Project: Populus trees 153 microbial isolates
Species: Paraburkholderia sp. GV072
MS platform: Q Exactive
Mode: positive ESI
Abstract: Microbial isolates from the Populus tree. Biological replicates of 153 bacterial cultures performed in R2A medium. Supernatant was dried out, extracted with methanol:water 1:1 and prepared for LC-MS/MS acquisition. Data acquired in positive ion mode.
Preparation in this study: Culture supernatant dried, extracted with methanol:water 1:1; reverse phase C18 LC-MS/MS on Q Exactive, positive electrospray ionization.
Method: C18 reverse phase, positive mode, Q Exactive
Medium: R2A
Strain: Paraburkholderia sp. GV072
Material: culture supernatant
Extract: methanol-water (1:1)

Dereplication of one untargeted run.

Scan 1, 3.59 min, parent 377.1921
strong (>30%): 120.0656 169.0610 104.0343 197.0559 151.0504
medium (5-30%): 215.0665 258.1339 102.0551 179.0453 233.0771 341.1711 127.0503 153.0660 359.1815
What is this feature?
Likely formula C16H28N2O8 ([M+H]+, ion C16H29N2O8+). Confidence 1.00.
Assigned peaks: 359.1815 C16H27N2O7+ loss of H2O; 341.1711 C16H25N2O6+ loss of 2 H2O; 258.1339 C12H20NO5+; 233.0771 C8H13N2O6+; 215.0665 C8H11N2O5+; 197.0559 C8H9N2O4+; 179.0453 C8H7N2O3+; 169.0610 C7H9N2O3+; 153.0660 C7H9N2O2+; 151.0504 C7H7N2O2+; 127.0503 C5H7N2O2+; 104.0343 C3H6NO3+; 102.0551 C4H8NO2+

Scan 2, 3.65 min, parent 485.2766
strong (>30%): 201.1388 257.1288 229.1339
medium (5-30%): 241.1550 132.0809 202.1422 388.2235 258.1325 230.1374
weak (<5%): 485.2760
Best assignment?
Likely formula C26H36N4O5 ([M+H]+, ion C26H37N4O5+). Class: Carboxylic acids and derivatives. Confidence 0.95.
Assigned peaks: 485.2760 C26H37N4O5+ (precursor); 388.2235 C21H30N3O4+ loss of C5H7NO; 257.1288 C15H17N2O2+; 241.1550 C12H21N2O3+; 229.1339 C14H17N2O+; 201.1388 C13H17N2+; 132.0809 C9H10N+

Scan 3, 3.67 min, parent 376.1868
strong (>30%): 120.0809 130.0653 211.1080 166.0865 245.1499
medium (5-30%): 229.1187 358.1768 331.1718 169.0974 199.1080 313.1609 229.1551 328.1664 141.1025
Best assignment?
Composition C19H26N3O5+; not identified further. Confidence 1.00.
Assigned peaks: 358.1768 C19H24N3O4+ loss of H2O; 328.1664 C18H22N3O3+ loss of CH4O2; 245.1499 C11H21N2O4+; 229.1551 C11H21N2O3+; 229.1187 C10H17N2O4+; 211.1080 C10H15N2O3+; 199.1080 C9H15N2O3+; 169.0974 C8H13N2O2+; 166.0865 C9H12NO2+; 141.1025 C7H13N2O+; 130.0653 C9H8N+

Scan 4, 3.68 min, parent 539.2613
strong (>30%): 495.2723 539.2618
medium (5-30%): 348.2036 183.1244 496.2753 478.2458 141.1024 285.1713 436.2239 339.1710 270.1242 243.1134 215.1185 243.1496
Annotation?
Likely formula C27H34N6O6 ([M+H]+, ion C27H35N6O6+). Class: Carboxylic acids and derivatives. Confidence 0.95.
Assigned peaks: 539.2618 C27H35N6O6+ (precursor); 495.2723 C26H35N6O4+ loss of CO2; 478.2458 C26H32N5O4+ loss of CH3NO2; 436.2239 C25H30N3O4+; 348.2036 C17H26N5O3+; 339.1710 C20H23N2O3+; 285.1713 C16H21N4O+; 270.1242 C15H16N3O2+; 243.1496 C15H19N2O+; 243.1134 C14H15N2O2+; 215.1185 C13H15N2O+; 183.1244 C8H15N4O+; 141.1024 C7H13N2O+

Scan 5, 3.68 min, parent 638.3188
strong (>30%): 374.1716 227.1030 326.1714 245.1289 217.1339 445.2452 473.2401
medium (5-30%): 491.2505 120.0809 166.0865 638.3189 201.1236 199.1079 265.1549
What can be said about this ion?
Likely formula C33H43N5O8 ([M+H]+, ion C33H44N5O8+). Confidence 1.00.
Assigned peaks: 638.3189 C33H44N5O8+ (precursor); 491.2505 C24H35N4O7+; 473.2401 C24H33N4O6+; 445.2452 C23H33N4O5+; 374.1716 C19H24N3O5+; 326.1714 C15H24N3O5+; 265.1549 C14H21N2O3+; 245.1289 C14H17N2O2+; 227.1030 C10H15N2O4+; 217.1339 C13H17N2O+; 201.1236 C9H17N2O3+; 199.1079 C9H15N2O3+; 166.0865 C9H12NO2+
Structure candidates for C33H43N5O8 [M+H]+, most likely first: CC(C)C(NC(=O)C(CCC(=O)O)NC(=O)C1CCCN1C(=O)C(N)Cc1ccccc1)C(=O)NC(Cc1ccccc1)C(=O)O (in silico): 22%; none of these: 78%
